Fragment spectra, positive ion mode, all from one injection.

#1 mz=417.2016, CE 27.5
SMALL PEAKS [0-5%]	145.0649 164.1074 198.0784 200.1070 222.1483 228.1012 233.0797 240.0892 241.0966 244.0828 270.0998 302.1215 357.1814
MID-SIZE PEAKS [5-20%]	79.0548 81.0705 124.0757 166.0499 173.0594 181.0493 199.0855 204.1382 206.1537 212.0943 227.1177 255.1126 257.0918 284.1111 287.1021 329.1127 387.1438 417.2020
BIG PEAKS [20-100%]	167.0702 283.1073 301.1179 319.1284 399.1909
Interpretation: C22H29N2O6+; most likely C22H28N2O6 as [M+H]+. No structure assigned. Estimated probability 0.90.
Assigned peaks: 417.2020: precursor; 357.1814: C20H25N2O4+ (loss of C2H4O2); 301.1179: C16H17N2O4+ (loss of C6H12O2); 283.1073: C16H15N2O3+ (loss of C6H14O3); 257.0918: C14H13N2O3+ (loss of C8H16O3); 255.1126: C15H15N2O2+ (loss of C7H14O4); 227.1177: C14H15N2O+ (loss of C8H14O5); 206.1537: C13H20NO+; 204.1382: C13H18NO+; 181.0493: C9H9O4+; 173.0594: C11H9O2+; 167.0702: C9H11O3+; 166.0499: C8H8NO3+; 164.1074: C10H14NO+; 145.0649: C10H9O+; 124.0757: C7H10NO+; 81.0705: C6H9+; 79.0548: C6H7+

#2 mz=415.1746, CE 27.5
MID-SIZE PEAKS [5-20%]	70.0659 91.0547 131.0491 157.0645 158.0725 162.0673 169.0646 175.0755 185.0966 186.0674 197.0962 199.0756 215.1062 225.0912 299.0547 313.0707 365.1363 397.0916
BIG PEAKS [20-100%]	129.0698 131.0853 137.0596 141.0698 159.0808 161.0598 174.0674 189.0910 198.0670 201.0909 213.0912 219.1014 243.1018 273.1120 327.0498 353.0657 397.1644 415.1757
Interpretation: Level 4: C23H26O7 | [M+H]+.
Assigned peaks: 415.1757: precursor; 397.1644: C23H25O6+ (loss of H2O); 313.0707: C17H13O6+ (loss of C6H14O); 299.0547: C16H11O6+ (loss of C7H16O); 273.1120: C16H17O4+ (loss of C7H10O3); 243.1018: C15H15O3+ (loss of C8H12O4); 225.0912: C15H13O2+ (loss of C8H14O5); 219.1014: C13H15O3+ (loss of C10H12O4); 215.1062: C14H15O2+; 213.0912: C14H13O2+; 201.0909: C13H13O2+; 199.0756: C13H11O2+; 198.0670: C13H10O2+•; 197.0962: C14H13O+; 189.0910: C12H13O2+; 186.0674: C12H10O2+•; 185.0966: C13H13O+; 175.0755: C11H11O2+; 174.0674: C11H10O2+•; 169.0646: C12H9O+; 162.0673: C10H10O2+•; 161.0598: C10H9O2+; 159.0808: C11H11O+; 158.0725: C11H10O+•; 157.0645: C11H9O+; 141.0698: C11H9+; 137.0596: C8H9O2+; 131.0853: C10H11+; 131.0491: C9H7O+; 129.0698: C10H9+; 91.0547: C7H7+

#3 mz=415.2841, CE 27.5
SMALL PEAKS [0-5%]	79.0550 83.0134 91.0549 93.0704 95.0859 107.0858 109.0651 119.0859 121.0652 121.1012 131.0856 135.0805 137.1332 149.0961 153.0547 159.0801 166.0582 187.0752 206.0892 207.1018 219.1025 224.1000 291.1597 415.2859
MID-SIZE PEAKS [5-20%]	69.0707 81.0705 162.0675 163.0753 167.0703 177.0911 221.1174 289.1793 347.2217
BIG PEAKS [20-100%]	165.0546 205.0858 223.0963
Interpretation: C26H39O4+; most likely C26H38O4 as [M+H]+. No structure assigned. Estimated probability 0.93.
Assigned peaks: 415.2859: precursor; 347.2217: C21H31O4+ (loss of C5H8); 223.0963: C12H15O4+ (loss of C14H24); 221.1174: C13H17O3+ (loss of C13H22O); 205.0858: C12H13O3+; 177.0911: C11H13O2+; 167.0703: C9H11O3+; 165.0546: C9H9O3+; 163.0753: C10H11O2+; 159.0801: C11H11O+; 153.0547: C8H9O3+; 149.0961: C10H13O+; 135.0805: C9H11O+; 81.0705: C6H9+; 69.0707: C5H9+
Possible structures for C26H38O4 [M+H]+ (probability): 0.21 CC(C)=CCC1CC2(CC=C(C)C)C(=O)C(C)(C(=O)C(C(=O)C(C)C)=C2O)C1(C)C; 0.08 CC(C)=CCC1CC2(C)C(=O)C(C(=O)C(C)C)=C(O)C(CC=C(C)C)(C2=O)C1(C)C; 0.04 CCC(C)C(=O)C1=C(O)C(CC=C(C)C)C(=O)C(CC=C(C)C)(CC=C(C)C)C1=O; 0.67 other

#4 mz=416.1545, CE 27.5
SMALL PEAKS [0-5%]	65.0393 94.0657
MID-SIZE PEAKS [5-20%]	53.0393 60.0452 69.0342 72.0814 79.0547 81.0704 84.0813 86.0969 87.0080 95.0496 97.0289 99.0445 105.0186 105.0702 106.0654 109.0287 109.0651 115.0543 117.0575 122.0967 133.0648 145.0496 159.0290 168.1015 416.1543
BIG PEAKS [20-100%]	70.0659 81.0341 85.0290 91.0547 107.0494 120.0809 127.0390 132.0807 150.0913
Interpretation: Composition C18H26NO10+; not identified further. Estimated probability 0.95.
Assigned peaks: 416.1543: precursor; 168.1015: C9H14NO2+; 159.0290: C6H7O5+; 150.0913: C9H12NO+; 145.0496: C6H9O4+; 133.0648: C9H9O+; 132.0807: C9H10N+; 127.0390: C6H7O3+; 122.0967: C8H12N+; 120.0809: C8H10N+; 117.0575: C8H7N+•; 115.0543: C9H7+; 109.0651: C7H9O+; 109.0287: C6H5O2+; 107.0494: C7H7O+; 106.0654: C7H8N+; 105.0702: C8H9+; 105.0186: C3H5O4+; 99.0445: C5H7O2+; 97.0289: C5H5O2+; 95.0496: C6H7O+; 94.0657: C6H8N+; 91.0547: C7H7+; 87.0080: C3H3O3+; 86.0969: C5H12N+; 85.0290: C4H5O2+; 84.0813: C5H10N+; 81.0704: C6H9+; 81.0341: C5H5O+; 79.0547: C6H7+; 72.0814: C4H10N+; 70.0659: C4H8N+; 69.0342: C4H5O+; 65.0393: C5H5+; 60.0452: C2H6NO+; 53.0393: C4H5+

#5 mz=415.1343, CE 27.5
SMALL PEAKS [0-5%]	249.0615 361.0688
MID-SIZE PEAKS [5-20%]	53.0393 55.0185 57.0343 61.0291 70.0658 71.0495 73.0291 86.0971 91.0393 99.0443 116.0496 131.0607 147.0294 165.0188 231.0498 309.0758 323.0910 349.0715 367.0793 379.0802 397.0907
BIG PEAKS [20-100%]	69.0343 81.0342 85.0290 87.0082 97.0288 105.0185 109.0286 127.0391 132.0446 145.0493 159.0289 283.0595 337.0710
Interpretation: C17H23N2O10+; most likely C17H19NO10 as [M+NH4]+. No structure assigned. Estimated probability 0.97.
Assigned peaks: 249.0615: C9H13O8+ (loss of C8H10N2O2); 231.0498: C9H11O7+ (loss of C8H12N2O3); 165.0188: C8H5O4+; 159.0289: C6H7O5+; 147.0294: C5H7O5+; 145.0493: C6H9O4+; 132.0446: C8H6NO+; 131.0607: C8H7N2+; 127.0391: C6H7O3+; 116.0496: C8H6N+; 109.0286: C6H5O2+; 105.0185: C3H5O4+; 99.0443: C5H7O2+; 97.0288: C5H5O2+; 91.0393: C3H7O3+; 87.0082: C3H3O3+; 86.0971: C5H12N+; 85.0290: C4H5O2+; 81.0342: C5H5O+; 73.0291: C3H5O2+; 71.0495: C4H7O+; 70.0658: C4H8N+; 69.0343: C4H5O+; 61.0291: C2H5O2+; 57.0343: C3H5O+; 55.0185: C3H3O+; 53.0393: C4H5+

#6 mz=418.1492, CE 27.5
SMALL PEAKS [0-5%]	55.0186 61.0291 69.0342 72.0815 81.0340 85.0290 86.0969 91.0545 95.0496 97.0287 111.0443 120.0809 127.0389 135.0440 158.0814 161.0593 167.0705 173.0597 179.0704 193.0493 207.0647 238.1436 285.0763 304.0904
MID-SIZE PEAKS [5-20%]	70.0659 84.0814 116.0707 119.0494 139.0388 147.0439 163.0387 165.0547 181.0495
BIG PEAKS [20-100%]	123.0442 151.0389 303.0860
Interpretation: C21H24NO8+; most likely C21H23NO8 as [M+H]+. No structure assigned. Class: Flavonoids. Estimated probability 0.95.
Assigned peaks: 303.0860: C16H15O6+ (loss of C5H9NO2); 193.0493: C10H9O4+; 181.0495: C9H9O4+; 165.0547: C9H9O3+; 163.0387: C9H7O3+; 161.0593: C10H9O2+; 151.0389: C8H7O3+; 147.0439: C9H7O2+; 139.0388: C7H7O3+; 123.0442: C7H7O2+; 119.0494: C8H7O+; 116.0707: C5H10NO2+; 97.0287: C5H5O2+; 86.0969: C5H12N+; 85.0290: C4H5O2+; 84.0814: C5H10N+; 72.0815: C4H10N+; 70.0659: C4H8N+
Possible structures for C21H23NO8 [M+H]+ (probability): 0.17 O=C(O)C1CCCN1Cc1c(O)cc(O)c2c1OC(c1ccc(O)c(O)c1)C(O)C2 (in silico); 0.83 other

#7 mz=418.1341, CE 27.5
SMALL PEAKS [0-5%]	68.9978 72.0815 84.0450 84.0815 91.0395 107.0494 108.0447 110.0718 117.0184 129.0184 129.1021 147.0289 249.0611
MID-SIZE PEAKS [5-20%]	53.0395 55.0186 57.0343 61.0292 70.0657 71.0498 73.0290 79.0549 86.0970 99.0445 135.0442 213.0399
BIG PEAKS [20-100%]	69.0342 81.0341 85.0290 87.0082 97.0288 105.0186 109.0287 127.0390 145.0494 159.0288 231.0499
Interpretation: Composition C17H24NO11+; not identified further. Estimated probability 1.00.
Assigned peaks: 231.0499: C9H11O7+ (loss of C8H13NO4); 213.0399: C9H9O6+; 159.0288: C6H7O5+; 145.0494: C6H9O4+; 135.0442: C8H7O2+; 129.0184: C5H5O4+; 127.0390: C6H7O3+; 117.0184: C4H5O4+; 109.0287: C6H5O2+; 105.0186: C3H5O4+; 99.0445: C5H7O2+; 97.0288: C5H5O2+; 87.0082: C3H3O3+; 85.0290: C4H5O2+; 81.0341: C5H5O+; 79.0549: C6H7+; 73.0290: C3H5O2+; 71.0498: C4H7O+; 69.0342: C4H5O+; 61.0292: C2H5O2+; 57.0343: C3H5O+; 55.0186: C3H3O+; 53.0395: C4H5+

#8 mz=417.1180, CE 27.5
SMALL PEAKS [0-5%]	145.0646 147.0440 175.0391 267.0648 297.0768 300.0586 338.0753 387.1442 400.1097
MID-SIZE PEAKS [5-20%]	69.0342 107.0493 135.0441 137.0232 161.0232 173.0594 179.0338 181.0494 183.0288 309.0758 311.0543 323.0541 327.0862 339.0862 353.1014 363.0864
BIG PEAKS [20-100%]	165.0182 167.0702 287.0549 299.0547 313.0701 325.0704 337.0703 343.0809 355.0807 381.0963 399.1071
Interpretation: C21H21O9+; most likely C21H20O9 as [M+H]+. No structure assigned. Class: Flavonoids. Estimated probability 0.95.
Assigned peaks: 363.0864: C21H15O6+ (loss of 3 H2O); 343.0809: C18H15O7+ (loss of C3H6O2); 339.0862: C19H15O6+ (loss of C2H6O3); 337.0703: C19H13O6+ (loss of C2H8O3); 327.0862: C18H15O6+ (loss of C3H6O3); 325.0704: C18H13O6+ (loss of C3H8O3); 309.0758: C18H13O5+ (loss of C3H8O4); 299.0547: C16H11O6+ (loss of C5H10O3); 297.0768: C17H13O5+ (loss of C4H8O4); 287.0549: C15H11O6+ (loss of C6H10O3); 183.0288: C8H7O5+; 181.0494: C9H9O4+; 179.0338: C9H7O4+; 173.0594: C11H9O2+; 167.0702: C9H11O3+; 165.0182: C8H5O4+; 161.0232: C9H5O3+; 147.0440: C9H7O2+; 145.0646: C10H9O+; 137.0232: C7H5O3+; 135.0441: C8H7O2+; 107.0493: C7H7O+; 69.0342: C4H5O+
Possible structures for C21H20O9 [M+H]+ (probability): 0.12 CC1OC(c2c(O)cc(O)c3c(=O)cc(-c4ccc(O)c(O)c4)oc23)CC(O)C1O; 0.04 CC1OC(c2c(O)cc3oc(-c4ccc(O)c(O)c4)cc(=O)c3c2O)CC(O)C1O; 0.84 other

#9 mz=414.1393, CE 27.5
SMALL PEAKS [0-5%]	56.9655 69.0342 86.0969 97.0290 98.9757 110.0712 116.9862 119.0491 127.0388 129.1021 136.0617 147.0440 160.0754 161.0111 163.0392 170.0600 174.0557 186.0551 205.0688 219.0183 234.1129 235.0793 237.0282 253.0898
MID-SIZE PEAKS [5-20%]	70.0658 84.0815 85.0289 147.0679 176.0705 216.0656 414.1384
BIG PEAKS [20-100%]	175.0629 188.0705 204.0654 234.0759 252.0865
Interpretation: C18H24NO10+; most likely C18H23NO10 as [M+H]+. No structure assigned. Estimated probability 0.87.
Assigned peaks: 414.1384: precursor; 252.0865: C12H14NO5+ (loss of C6H10O5); 234.0759: C12H12NO4+ (loss of C6H12O6); 216.0656: C12H10NO3+ (loss of C6H14O7); 204.0654: C11H10NO3+; 188.0705: C11H10NO2+; 176.0705: C10H10NO2+; 175.0629: C10H9NO2+•; 147.0440: C9H7O2+; 85.0289: C4H5O2+; 84.0815: C5H10N+; 70.0658: C4H8N+; 69.0342: C4H5O+

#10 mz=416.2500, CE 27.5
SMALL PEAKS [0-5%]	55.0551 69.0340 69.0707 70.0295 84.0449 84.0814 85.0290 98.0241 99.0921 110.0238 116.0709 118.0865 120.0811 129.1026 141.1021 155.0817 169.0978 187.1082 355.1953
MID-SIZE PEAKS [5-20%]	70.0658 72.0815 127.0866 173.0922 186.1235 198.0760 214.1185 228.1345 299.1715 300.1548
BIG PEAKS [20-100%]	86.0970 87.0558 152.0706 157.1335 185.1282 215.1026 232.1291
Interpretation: C18H34N5O6+; most likely C18H33N5O6 as [M+H]+. No structure assigned. Class: Polypeptides. Estimated probability 0.98.
Assigned peaks: 299.1715: C13H23N4O4+ (loss of C5H11NO2); 232.1291: C9H18N3O4+ (loss of C9H16N2O2); 228.1345: C10H18N3O3+ (loss of C8H16N2O3); 215.1026: C9H15N2O4+; 214.1185: C9H16N3O3+; 198.0760: C9H12NO4+; 186.1235: C8H16N3O2+; 185.1282: C9H17N2O2+; 173.0922: C7H13N2O3+; 157.1335: C8H17N2O+; 152.0706: C8H10NO2+; 127.0866: C6H11N2O+; 87.0558: C3H7N2O+; 86.0970: C5H12N+; 72.0815: C4H10N+; 70.0658: C4H8N+; 70.0295: C3H4NO+; 55.0551: C4H7+
Possible structures for C18H33N5O6 [M+H]+ (probability): 0.10 CC(C)CC(NC(=O)C(C)N)C(=O)NC(CC(N)=O)C(=O)NC(C(=O)O)C(C)C (in silico); 0.90 other

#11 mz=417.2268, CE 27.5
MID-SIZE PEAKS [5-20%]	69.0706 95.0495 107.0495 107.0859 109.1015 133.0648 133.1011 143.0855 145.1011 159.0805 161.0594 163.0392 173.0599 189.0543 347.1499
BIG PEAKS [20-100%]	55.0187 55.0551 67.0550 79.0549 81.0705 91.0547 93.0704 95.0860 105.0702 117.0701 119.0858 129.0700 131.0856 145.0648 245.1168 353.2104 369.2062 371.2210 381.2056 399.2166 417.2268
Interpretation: Composition C24H33O6+; not identified further. Estimated probability 0.97.
Assigned peaks: 417.2268: precursor; 399.2166: C24H31O5+ (loss of H2O); 369.2062: C23H29O4+ (loss of CH4O2); 347.1499: C19H23O6+ (loss of C5H10); 245.1168: C15H17O3+ (loss of C9H16O3); 189.0543: C11H9O3+; 173.0599: C11H9O2+; 163.0392: C9H7O3+; 161.0594: C10H9O2+; 159.0805: C11H11O+; 145.1011: C11H13+; 145.0648: C10H9O+; 143.0855: C11H11+; 133.1011: C10H13+; 133.0648: C9H9O+; 131.0856: C10H11+; 129.0700: C10H9+; 119.0858: C9H11+; 117.0701: C9H9+; 109.1015: C8H13+; 107.0859: C8H11+; 107.0495: C7H7O+; 105.0702: C8H9+; 95.0860: C7H11+; 95.0495: C6H7O+; 93.0704: C7H9+; 91.0547: C7H7+; 81.0705: C6H9+; 79.0549: C6H7+; 69.0706: C5H9+; 67.0550: C5H7+; 55.0551: C4H7+; 55.0187: C3H3O+

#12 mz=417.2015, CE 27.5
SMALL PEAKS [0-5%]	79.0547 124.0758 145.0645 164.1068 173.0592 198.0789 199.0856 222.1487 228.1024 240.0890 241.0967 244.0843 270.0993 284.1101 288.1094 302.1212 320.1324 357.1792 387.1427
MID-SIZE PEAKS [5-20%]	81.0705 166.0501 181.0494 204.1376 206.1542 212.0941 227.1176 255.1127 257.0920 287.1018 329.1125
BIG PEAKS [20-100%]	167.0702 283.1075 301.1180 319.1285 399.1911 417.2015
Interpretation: C22H29N2O6+; most likely C22H28N2O6 as [M+H]+. No structure assigned. Estimated probability 0.90.
Assigned peaks: 417.2015: precursor; 399.1911: C22H27N2O5+ (loss of H2O); 319.1285: C16H19N2O5+ (loss of C6H10O); 301.1180: C16H17N2O4+ (loss of C6H12O2); 283.1075: C16H15N2O3+ (loss of C6H14O3); 257.0920: C14H13N2O3+ (loss of C8H16O3); 255.1127: C15H15N2O2+ (loss of C7H14O4); 228.1024: C14H14NO2+ (loss of C8H15NO4); 227.1176: C14H15N2O+ (loss of C8H14O5); 206.1542: C13H20NO+; 181.0494: C9H9O4+; 173.0592: C11H9O2+; 167.0702: C9H11O3+; 166.0501: C8H8NO3+; 81.0705: C6H9+

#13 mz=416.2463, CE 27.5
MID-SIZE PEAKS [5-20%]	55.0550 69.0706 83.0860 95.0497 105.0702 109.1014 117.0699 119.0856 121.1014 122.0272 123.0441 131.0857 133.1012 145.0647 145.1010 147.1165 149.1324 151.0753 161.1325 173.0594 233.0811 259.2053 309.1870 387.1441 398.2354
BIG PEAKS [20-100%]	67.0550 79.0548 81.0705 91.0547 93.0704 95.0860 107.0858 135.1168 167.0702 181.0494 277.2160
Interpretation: Composition C21H38NO5S+; not identified further. Estimated probability 0.97.
Assigned peaks: 277.2160: C18H29O2+ (loss of C3H9NO3S); 259.2053: C18H27O+ (loss of C3H11NO4S); 181.0494: C9H9O4+; 173.0594: C11H9O2+; 167.0702: C9H11O3+; 161.1325: C12H17+; 151.0753: C9H11O2+; 149.1324: C11H17+; 147.1165: C11H15+; 145.1010: C11H13+; 145.0647: C10H9O+; 135.1168: C10H15+; 133.1012: C10H13+; 131.0857: C10H11+; 123.0441: C7H7O2+; 122.0272: C3H8NO2S+; 121.1014: C9H13+; 119.0856: C9H11+; 117.0699: C9H9+; 109.1014: C8H13+; 107.0858: C8H11+; 105.0702: C8H9+; 95.0860: C7H11+; 95.0497: C6H7O+; 93.0704: C7H9+; 91.0547: C7H7+; 83.0860: C6H11+; 81.0705: C6H9+; 79.0548: C6H7+; 69.0706: C5H9+; 67.0550: C5H7+; 55.0550: C4H7+

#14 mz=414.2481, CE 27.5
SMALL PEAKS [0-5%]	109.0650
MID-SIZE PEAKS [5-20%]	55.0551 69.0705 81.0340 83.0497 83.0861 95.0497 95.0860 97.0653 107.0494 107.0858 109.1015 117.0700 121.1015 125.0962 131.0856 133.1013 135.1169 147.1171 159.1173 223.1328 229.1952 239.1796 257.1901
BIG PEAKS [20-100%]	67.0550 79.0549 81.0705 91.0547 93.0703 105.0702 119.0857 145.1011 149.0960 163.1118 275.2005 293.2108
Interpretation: Composition C21H36NO7+; not identified further. Estimated probability 0.97.
Assigned peaks: 293.2108: C18H29O3+ (loss of C3H7NO4); 275.2005: C18H27O2+ (loss of C3H9NO5); 257.1901: C18H25O+ (loss of C3H11NO6); 239.1796: C18H23+ (loss of C3H13NO7); 229.1952: C17H25+ (loss of C4H11NO7); 223.1328: C13H19O3+ (loss of C8H17NO4); 163.1118: C11H15O+; 159.1173: C12H15+; 149.0960: C10H13O+; 147.1171: C11H15+; 145.1011: C11H13+; 135.1169: C10H15+; 133.1013: C10H13+; 131.0856: C10H11+; 125.0962: C8H13O+; 121.1015: C9H13+; 119.0857: C9H11+; 117.0700: C9H9+; 109.1015: C8H13+; 109.0650: C7H9O+; 107.0858: C8H11+; 107.0494: C7H7O+; 105.0702: C8H9+; 97.0653: C6H9O+; 95.0860: C7H11+; 95.0497: C6H7O+; 93.0703: C7H9+; 91.0547: C7H7+; 83.0861: C6H11+; 83.0497: C5H7O+; 81.0705: C6H9+; 81.0340: C5H5O+; 79.0549: C6H7+; 69.0705: C5H9+; 67.0550: C5H7+; 55.0551: C4H7+

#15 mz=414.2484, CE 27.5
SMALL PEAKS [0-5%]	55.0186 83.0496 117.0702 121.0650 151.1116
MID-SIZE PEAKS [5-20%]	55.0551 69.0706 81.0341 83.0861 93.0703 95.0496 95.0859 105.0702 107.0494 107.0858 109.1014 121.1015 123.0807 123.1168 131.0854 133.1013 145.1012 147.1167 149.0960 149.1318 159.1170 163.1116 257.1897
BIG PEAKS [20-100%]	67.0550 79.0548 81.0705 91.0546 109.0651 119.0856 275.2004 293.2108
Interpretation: Composition C21H36NO7+; not identified further. Estimated probability 0.97.
Assigned peaks: 293.2108: C18H29O3+ (loss of C3H7NO4); 275.2004: C18H27O2+ (loss of C3H9NO5); 257.1897: C18H25O+ (loss of C3H11NO6); 163.1116: C11H15O+; 159.1170: C12H15+; 151.1116: C10H15O+; 149.0960: C10H13O+; 147.1167: C11H15+; 145.1012: C11H13+; 133.1013: C10H13+; 131.0854: C10H11+; 123.1168: C9H15+; 123.0807: C8H11O+; 121.1015: C9H13+; 121.0650: C8H9O+; 119.0856: C9H11+; 117.0702: C9H9+; 109.1014: C8H13+; 109.0651: C7H9O+; 107.0858: C8H11+; 107.0494: C7H7O+; 105.0702: C8H9+; 95.0859: C7H11+; 95.0496: C6H7O+; 93.0703: C7H9+; 91.0546: C7H7+; 83.0861: C6H11+; 83.0496: C5H7O+; 81.0705: C6H9+; 81.0341: C5H5O+; 79.0548: C6H7+; 69.0706: C5H9+; 67.0550: C5H7+; 55.0551: C4H7+; 55.0186: C3H3O+

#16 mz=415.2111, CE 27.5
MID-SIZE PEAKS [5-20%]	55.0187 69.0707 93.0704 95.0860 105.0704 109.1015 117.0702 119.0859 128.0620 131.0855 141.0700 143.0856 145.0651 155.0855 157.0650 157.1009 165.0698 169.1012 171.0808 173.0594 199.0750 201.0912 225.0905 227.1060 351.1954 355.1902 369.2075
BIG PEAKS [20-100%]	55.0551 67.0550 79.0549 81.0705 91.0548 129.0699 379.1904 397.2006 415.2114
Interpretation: Composition C24H31O6+; not identified further. Estimated probability 0.98.
Assigned peaks: 415.2114: precursor; 397.2006: C24H29O5+ (loss of H2O); 379.1904: C24H27O4+ (loss of 2 H2O); 369.2075: C23H29O4+ (loss of CH2O2); 355.1902: C22H27O4+ (loss of C2H4O2); 351.1954: C23H27O3+ (loss of CH2O2 + H2O); 225.0905: C15H13O2+ (loss of C9H18O4); 201.0912: C13H13O2+; 199.0750: C13H11O2+; 173.0594: C11H9O2+; 171.0808: C12H11O+; 169.1012: C13H13+; 165.0698: C13H9+; 157.1009: C12H13+; 157.0650: C11H9O+; 155.0855: C12H11+; 145.0651: C10H9O+; 143.0856: C11H11+; 141.0700: C11H9+; 131.0855: C10H11+; 129.0699: C10H9+; 128.0620: C10H8+•; 119.0859: C9H11+; 117.0702: C9H9+; 109.1015: C8H13+; 105.0704: C8H9+; 95.0860: C7H11+; 93.0704: C7H9+; 91.0548: C7H7+; 81.0705: C6H9+; 79.0549: C6H7+; 69.0707: C5H9+; 67.0550: C5H7+; 55.0551: C4H7+; 55.0187: C3H3O+

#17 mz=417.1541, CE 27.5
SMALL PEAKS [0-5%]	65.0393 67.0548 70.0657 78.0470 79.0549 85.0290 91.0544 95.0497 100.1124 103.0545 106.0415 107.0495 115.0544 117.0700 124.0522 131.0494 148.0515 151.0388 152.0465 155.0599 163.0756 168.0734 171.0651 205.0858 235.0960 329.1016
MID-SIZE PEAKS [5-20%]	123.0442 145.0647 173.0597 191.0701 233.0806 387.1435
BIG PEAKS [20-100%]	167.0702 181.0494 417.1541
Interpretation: Composition C22H25O8+; not identified further. Class: Furanoid lignans. Estimated probability 0.99.
Assigned peaks: 417.1541: precursor; 387.1435: C21H23O7+ (loss of CH2O); 233.0806: C13H13O4+ (loss of C9H12O4); 191.0701: C11H11O3+; 181.0494: C9H9O4+; 173.0597: C11H9O2+; 167.0702: C9H11O3+; 145.0647: C10H9O+; 123.0442: C7H7O2+; 117.0700: C9H9+
Possible structures for C22H26O9 [M+H-H2O]+ (probability): 0.34 Ciwujiatone, COc1cc(C(=O)C2COC(c3cc(OC)c(O)c(OC)c3)C2CO)cc(OC)c1O; 0.66 other

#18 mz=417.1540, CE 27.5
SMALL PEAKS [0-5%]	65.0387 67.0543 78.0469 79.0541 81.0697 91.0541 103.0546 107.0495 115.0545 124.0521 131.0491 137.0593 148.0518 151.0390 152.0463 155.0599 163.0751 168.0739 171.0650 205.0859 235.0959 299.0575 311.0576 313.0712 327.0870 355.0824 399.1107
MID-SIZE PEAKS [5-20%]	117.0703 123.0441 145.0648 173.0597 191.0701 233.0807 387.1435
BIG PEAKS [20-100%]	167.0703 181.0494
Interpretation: Composition C22H25O8+; not identified further. Estimated probability 0.99.
Assigned peaks: 387.1435: C21H23O7+ (loss of CH2O); 313.0712: C17H13O6+ (loss of C5H12O2); 233.0807: C13H13O4+ (loss of C9H12O4); 205.0859: C12H13O3+; 191.0701: C11H11O3+; 181.0494: C9H9O4+; 173.0597: C11H9O2+; 167.0703: C9H11O3+; 145.0648: C10H9O+; 123.0441: C7H7O2+; 117.0703: C9H9+; 115.0545: C9H7+; 103.0546: C8H7+
Possible structures for C22H26O9 [M+H-H2O]+ (probability): 0.34 Ciwujiatone, COc1cc(C(=O)C2COC(c3cc(OC)c(O)c(OC)c3)C2CO)cc(OC)c1O; 0.66 other

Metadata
Source given for the study: Passiflora edulis
Acquired on: Q Exactive
Study: Reference metabolome of Passiflora edulis, several tissues, redundant spectra removed
